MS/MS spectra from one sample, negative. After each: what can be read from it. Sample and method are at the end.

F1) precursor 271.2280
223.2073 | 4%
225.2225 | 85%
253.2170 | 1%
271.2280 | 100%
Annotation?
The ion is C16H31O3-. Likely class: Fatty Acyls. (p = 1.00). Collision energy 27.5.
Fragment ions: 223.2073 C15H27O- (loss of CH4O2); 225.2225 C15H29O- (loss of CH2O2); 271.2280 C16H31O3- precursor

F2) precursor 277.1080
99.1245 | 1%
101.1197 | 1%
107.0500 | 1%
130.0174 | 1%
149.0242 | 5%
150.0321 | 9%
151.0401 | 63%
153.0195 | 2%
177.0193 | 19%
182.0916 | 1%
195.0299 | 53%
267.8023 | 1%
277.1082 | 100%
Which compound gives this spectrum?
The ion is C15H17O5-. Likely class: Cinnamic acids and derivatives. (p = 1.00). Collision energy 27.5.
Fragment ions: 149.0242 C8H5O3-; 150.0321 C8H6O3-•; 151.0401 C8H7O3-; 177.0193 C9H5O4-; 195.0299 C9H7O5- (loss of C6H10); 277.1082 C15H17O5- precursor

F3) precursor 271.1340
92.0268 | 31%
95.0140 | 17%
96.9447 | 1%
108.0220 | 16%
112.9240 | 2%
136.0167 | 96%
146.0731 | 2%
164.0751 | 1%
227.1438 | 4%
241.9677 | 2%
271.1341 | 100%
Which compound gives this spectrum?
The ion is C17H19O3-. (p = 0.99). Collision energy 27.5.
Fragment ions: 92.0268 C6H4O-•; 95.0140 C5H3O2-; 108.0220 C6H4O2-•; 136.0167 C7H4O3-•; 227.1438 C16H19O- (loss of CO2); 271.1341 C17H19O3- precursor

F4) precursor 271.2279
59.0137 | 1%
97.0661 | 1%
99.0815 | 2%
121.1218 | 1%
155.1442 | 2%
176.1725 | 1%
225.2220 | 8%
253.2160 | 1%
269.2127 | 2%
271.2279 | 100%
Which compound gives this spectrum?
The ion is C16H31O3-. (p = 1.00). Collision energy 27.5.
Fragment ions: 59.0137 C2H3O2-; 97.0661 C6H9O-; 99.0815 C6H11O-; 155.1442 C10H19O-; 225.2220 C15H29O- (loss of CH2O2); 271.2279 C16H31O3- precursor

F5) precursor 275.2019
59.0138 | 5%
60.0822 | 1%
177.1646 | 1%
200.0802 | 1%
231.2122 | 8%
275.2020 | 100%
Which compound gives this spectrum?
The ion is C18H27O2-. (p = 1.00). Collision energy 27.5.
Fragment ions: 59.0138 C2H3O2-; 177.1646 C13H21- (loss of C5H6O2); 231.2122 C17H27- (loss of CO2); 275.2020 C18H27O2- precursor

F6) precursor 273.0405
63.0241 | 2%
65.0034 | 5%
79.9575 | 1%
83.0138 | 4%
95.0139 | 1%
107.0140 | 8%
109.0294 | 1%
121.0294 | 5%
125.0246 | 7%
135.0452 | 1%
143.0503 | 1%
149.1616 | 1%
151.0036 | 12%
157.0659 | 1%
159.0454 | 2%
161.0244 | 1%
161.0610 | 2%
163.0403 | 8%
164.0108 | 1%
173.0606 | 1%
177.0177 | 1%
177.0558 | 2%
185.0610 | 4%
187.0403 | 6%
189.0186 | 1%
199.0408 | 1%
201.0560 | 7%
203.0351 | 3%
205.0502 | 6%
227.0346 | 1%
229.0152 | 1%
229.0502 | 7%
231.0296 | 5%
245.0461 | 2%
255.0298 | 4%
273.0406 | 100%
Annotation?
The ion is C14H9O6-. (p = 1.00). Collision energy 27.5.
Fragment ions: 63.0241 C5H3-; 65.0034 C4HO-; 83.0138 C4H3O2-; 95.0139 C5H3O2-; 109.0294 C6H5O2-; 121.0294 C7H5O2-; 125.0246 C6H5O3-; 143.0503 C10H7O-; 157.0659 C11H9O-; 159.0454 C10H7O2-; 161.0244 C9H5O3-; 173.0606 C11H9O2- (loss of C3O4); 185.0610 C12H9O2- (loss of C2O4); 187.0403 C11H7O3- (loss of C3H2O3); 199.0408 C12H7O3- (loss of C2H2O3); 201.0560 C12H9O3- (loss of C2O3); 203.0351 C11H7O4- (loss of C3H2O2); 227.0346 C13H7O4- (loss of CH2O2); 229.0502 C13H9O4- (loss of CO2); 231.0296 C12H7O5- (loss of C2H2O); 245.0461 C13H9O5- (loss of CO); 273.0406 C14H9O6- precursor

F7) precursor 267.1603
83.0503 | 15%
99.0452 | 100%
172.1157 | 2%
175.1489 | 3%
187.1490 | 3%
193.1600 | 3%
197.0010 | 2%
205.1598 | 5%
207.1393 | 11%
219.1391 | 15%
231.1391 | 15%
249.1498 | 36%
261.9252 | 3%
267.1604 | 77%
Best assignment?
The ion is C15H23O4-. (p = 1.00). Collision energy 27.5.
Fragment ions: 83.0503 C5H7O-; 99.0452 C5H7O2-; 205.1598 C14H21O- (loss of CH2O3); 207.1393 C13H19O2- (loss of C2H4O2); 219.1391 C14H19O2- (loss of CH4O2); 231.1391 C15H19O2- (loss of 2 H2O); 249.1498 C15H21O3- (loss of H2O); 267.1604 C15H23O4- precursor

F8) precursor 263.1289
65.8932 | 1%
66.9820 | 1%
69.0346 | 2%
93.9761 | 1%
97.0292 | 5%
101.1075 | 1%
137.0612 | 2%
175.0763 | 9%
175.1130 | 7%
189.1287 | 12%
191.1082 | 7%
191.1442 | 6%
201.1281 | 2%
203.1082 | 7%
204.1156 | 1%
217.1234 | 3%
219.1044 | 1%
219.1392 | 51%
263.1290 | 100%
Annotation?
The ion is C15H19O4-. (p = 1.00). Collision energy 27.5.
Fragment ions: 69.0346 C4H5O-; 97.0292 C5H5O2-; 137.0612 C8H9O2-; 175.0763 C11H11O2- (loss of C4H8O2); 175.1130 C12H15O- (loss of C3H4O3); 189.1287 C13H17O- (loss of C2H2O3); 191.1082 C12H15O2- (loss of C3H4O2); 191.1442 C13H19O- (loss of C2O3); 201.1281 C14H17O- (loss of CH2O3); 203.1082 C13H15O2- (loss of C2H4O2); 217.1234 C14H17O2- (loss of CH2O2); 219.1392 C14H19O2- (loss of CO2); 263.1290 C15H19O4- precursor

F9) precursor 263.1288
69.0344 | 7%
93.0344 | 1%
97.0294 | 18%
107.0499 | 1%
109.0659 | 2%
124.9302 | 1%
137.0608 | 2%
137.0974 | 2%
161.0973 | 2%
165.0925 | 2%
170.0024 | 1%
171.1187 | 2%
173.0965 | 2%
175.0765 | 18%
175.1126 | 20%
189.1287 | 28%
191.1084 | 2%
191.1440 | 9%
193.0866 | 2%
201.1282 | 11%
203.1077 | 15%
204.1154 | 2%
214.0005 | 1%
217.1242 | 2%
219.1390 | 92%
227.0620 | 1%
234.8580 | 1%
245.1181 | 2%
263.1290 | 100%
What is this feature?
The ion is C15H19O4-. (p = 1.00). Collision energy 27.5.
Fragment ions: 69.0344 C4H5O-; 97.0294 C5H5O2-; 175.0765 C11H11O2- (loss of C4H8O2); 175.1126 C12H15O- (loss of C3H4O3); 189.1287 C13H17O- (loss of C2H2O3); 191.1440 C13H19O- (loss of C2O3); 201.1282 C14H17O- (loss of CH2O3); 203.1077 C13H15O2- (loss of C2H4O2); 219.1390 C14H19O2- (loss of CO2); 263.1290 C15H19O4- precursor

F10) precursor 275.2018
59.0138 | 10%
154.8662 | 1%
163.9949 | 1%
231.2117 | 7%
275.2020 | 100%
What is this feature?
The ion is C18H27O2-. (p = 1.00). Collision energy 27.5.
Fragment ions: 59.0138 C2H3O2-; 231.2117 C17H27- (loss of CO2); 275.2020 C18H27O2- precursor

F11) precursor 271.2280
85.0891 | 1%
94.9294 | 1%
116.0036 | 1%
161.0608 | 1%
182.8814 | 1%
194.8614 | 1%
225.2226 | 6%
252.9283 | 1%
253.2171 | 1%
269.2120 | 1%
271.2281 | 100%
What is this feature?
The ion is C16H31O3-. (p = 1.00). Collision energy 27.5.
Fragment ions: 225.2226 C15H29O- (loss of CH2O2); 253.2171 C16H29O2- (loss of H2O); 271.2281 C16H31O3- precursor

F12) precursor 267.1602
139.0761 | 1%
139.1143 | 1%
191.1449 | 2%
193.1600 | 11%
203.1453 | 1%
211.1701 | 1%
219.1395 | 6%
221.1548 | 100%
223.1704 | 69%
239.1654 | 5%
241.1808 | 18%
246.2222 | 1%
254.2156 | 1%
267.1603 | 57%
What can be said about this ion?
The ion is C15H23O4-. (p = 0.99). Collision energy 27.5.
Fragment ions: 193.1600 C13H21O- (loss of C2H2O3); 219.1395 C14H19O2- (loss of CH4O2); 221.1548 C14H21O2- (loss of CH2O2); 223.1704 C14H23O2- (loss of CO2); 239.1654 C14H23O3- (loss of CO); 267.1603 C15H23O4- precursor

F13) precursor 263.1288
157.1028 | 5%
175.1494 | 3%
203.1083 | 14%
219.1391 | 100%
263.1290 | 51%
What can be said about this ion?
The ion is C15H19O4-. (p = 1.00). Collision energy 27.5.
Fragment ions: 157.1028 C12H13-; 203.1083 C13H15O2- (loss of C2H4O2); 219.1391 C14H19O2- (loss of CO2); 263.1290 C15H19O4- precursor

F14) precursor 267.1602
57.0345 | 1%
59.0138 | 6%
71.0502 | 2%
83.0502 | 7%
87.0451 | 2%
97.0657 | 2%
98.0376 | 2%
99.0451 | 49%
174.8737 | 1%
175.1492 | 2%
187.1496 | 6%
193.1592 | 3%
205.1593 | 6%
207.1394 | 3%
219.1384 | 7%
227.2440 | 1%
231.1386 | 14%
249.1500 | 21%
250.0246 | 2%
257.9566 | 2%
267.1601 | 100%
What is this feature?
The ion is C15H23O4-. (p = 1.00). Collision energy 27.5.
Fragment ions: 59.0138 C2H3O2-; 83.0502 C5H7O-; 87.0451 C4H7O2-; 99.0451 C5H7O2-; 175.1492 C13H19- (loss of C2H4O4); 187.1496 C14H19- (loss of CH4O4); 193.1592 C13H21O- (loss of C2H2O3); 205.1593 C14H21O- (loss of CH2O3); 207.1394 C13H19O2- (loss of C2H4O2); 219.1384 C14H19O2- (loss of CH4O2); 231.1386 C15H19O2- (loss of 2 H2O); 249.1500 C15H21O3- (loss of H2O); 267.1601 C15H23O4- precursor

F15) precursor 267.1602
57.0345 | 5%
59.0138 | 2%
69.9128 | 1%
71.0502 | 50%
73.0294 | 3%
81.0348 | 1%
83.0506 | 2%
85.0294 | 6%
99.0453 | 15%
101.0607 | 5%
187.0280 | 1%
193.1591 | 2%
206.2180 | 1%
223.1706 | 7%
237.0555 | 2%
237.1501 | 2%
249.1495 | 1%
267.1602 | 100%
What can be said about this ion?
The ion is C15H23O4-. (p = 1.00). Collision energy 27.5.
Fragment ions: 57.0345 C3H5O-; 59.0138 C2H3O2-; 71.0502 C4H7O-; 73.0294 C3H5O2-; 85.0294 C4H5O2-; 99.0453 C5H7O2-; 101.0607 C5H9O2-; 223.1706 C14H23O2- (loss of CO2); 237.1501 C14H21O3- (loss of CH2O); 267.1602 C15H23O4- precursor

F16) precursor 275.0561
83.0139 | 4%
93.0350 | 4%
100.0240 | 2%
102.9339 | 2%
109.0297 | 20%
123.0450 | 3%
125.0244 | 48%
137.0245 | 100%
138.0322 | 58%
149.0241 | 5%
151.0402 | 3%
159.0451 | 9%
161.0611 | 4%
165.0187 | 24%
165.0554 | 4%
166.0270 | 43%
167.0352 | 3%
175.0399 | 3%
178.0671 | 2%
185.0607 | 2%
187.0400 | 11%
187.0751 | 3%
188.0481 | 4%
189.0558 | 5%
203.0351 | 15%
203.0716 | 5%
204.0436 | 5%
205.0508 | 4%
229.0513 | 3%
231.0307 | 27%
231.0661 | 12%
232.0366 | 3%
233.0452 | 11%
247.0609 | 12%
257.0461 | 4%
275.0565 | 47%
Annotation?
The ion is C14H11O6-. (p = 1.00). Collision energy 27.5.
Fragment ions: 83.0139 C4H3O2-; 109.0297 C6H5O2-; 125.0244 C6H5O3-; 137.0245 C7H5O3-; 138.0322 C7H6O3-•; 149.0241 C8H5O3-; 159.0451 C10H7O2-; 161.0611 C10H9O2-; 165.0187 C8H5O4-; 166.0270 C8H6O4-•; 187.0400 C11H7O3- (loss of C3H4O3); 189.0558 C11H9O3- (loss of C3H2O3); 203.0351 C11H7O4- (loss of C3H4O2); 203.0716 C12H11O3- (loss of C2O3); 205.0508 C11H9O4- (loss of C3H2O2); 231.0307 C12H7O5- (loss of C2H4O); 231.0661 C13H11O4- (loss of CO2); 233.0452 C12H9O5- (loss of C2H2O); 247.0609 C13H11O5- (loss of CO); 257.0461 C14H9O5- (loss of H2O); 275.0565 C14H11O6- precursor

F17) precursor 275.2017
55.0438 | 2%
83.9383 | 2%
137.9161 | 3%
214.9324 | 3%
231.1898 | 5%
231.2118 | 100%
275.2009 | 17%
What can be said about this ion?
The ion is C18H27O2-. (p = 1.00). Collision energy 27.5.
Fragment ions: 231.2118 C17H27- (loss of CO2); 275.2009 C18H27O2- precursor

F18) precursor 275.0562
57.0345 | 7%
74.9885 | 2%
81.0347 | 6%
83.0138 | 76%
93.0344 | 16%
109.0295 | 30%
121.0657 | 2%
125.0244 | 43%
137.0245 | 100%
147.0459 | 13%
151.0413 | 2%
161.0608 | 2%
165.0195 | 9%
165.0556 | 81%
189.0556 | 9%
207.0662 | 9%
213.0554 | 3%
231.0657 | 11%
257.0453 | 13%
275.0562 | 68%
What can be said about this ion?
The ion is C14H11O6-. (p = 1.00). Collision energy 27.5.
Fragment ions: 57.0345 C3H5O-; 81.0347 C5H5O-; 83.0138 C4H3O2-; 93.0344 C6H5O-; 109.0295 C6H5O2-; 125.0244 C6H5O3-; 137.0245 C7H5O3-; 147.0459 C9H7O2-; 165.0195 C8H5O4-; 189.0556 C11H9O3- (loss of C3H2O3); 231.0657 C13H11O4- (loss of CO2); 257.0453 C14H9O5- (loss of H2O); 275.0562 C14H11O6- precursor

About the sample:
Source given for the study: Taxus wallichiana var. chinensis
Acquired on: Q Exactive
Dataset: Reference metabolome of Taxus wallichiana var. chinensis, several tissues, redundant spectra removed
